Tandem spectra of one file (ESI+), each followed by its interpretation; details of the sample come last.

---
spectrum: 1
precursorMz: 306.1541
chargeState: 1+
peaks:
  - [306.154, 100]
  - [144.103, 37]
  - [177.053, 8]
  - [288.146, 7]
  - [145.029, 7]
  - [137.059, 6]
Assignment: Tentative composition C13H24NO7+. Confidence 0.85. Retention time: 4.2 min.
Peak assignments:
- m/z 137.059 C8H9O2+
- m/z 144.103 C7H14NO2+
- m/z 145.029 C9H5O2+
- m/z 288.146 C13H22NO6+ (H2O lost)
- m/z 306.154 C13H24NO7+ precursor

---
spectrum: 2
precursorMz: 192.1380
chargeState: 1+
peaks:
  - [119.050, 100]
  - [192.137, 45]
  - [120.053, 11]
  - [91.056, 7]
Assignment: Ion formula C12H18NO+; adduct and structure open. Confidence 1.00. Retention time: 4.1 min.
Peak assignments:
- m/z 119.050 C8H7O+ (C4H11N lost)
- m/z 192.137 C12H18NO+ precursor

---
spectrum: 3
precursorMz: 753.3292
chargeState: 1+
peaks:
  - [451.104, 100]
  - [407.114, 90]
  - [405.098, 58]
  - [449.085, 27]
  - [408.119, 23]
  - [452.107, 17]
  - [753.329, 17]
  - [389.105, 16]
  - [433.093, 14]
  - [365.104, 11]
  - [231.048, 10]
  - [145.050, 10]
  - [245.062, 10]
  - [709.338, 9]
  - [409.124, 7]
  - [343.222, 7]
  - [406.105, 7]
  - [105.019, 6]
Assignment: Ion C35H54NaO16+, likely [M+Na]+ of C35H54O16; structure open. Confidence 0.91. Retention time: 4.5 min.
Peak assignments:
- m/z 105.019 C3H5O4+
- m/z 145.050 C6H9O4+
- m/z 245.062 C8H14NaO7+
- m/z 343.222 C20H32NaO3+
- m/z 433.093 C15H22NaO13+
- m/z 709.338 C34H54NaO14+ (CO2 lost)
- m/z 753.329 C35H54NaO16+ precursor

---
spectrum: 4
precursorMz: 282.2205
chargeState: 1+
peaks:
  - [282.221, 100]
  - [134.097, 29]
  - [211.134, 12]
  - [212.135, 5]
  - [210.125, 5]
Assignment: Ion C20H28N+, likely [M+H]+ of C20H27N; structure open. Class: Benzene and substituted derivatives. Confidence 0.98. Retention time: 7.6 min.
Peak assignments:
- m/z 134.097 C9H12N+
- m/z 282.221 C20H28N+ precursor
Ranked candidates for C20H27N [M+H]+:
- N-phenyl-4-(2,4,4-trimethylpentan-2-yl)aniline, CC(C)(C)CC(C)(C)c1ccc(Nc2ccccc2)cc1 (0.32)
- DBDPA, CC(C)(C)c1ccc(Nc2ccc(C(C)(C)C)cc2)cc1 (0.04)
- other (0.64)

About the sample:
Source: Capsicum annuum
MS platform: maXis
Run details: material: fruit; method: maXis QTOF, C18, positive mode
Study: 3D Nightshade MaXis
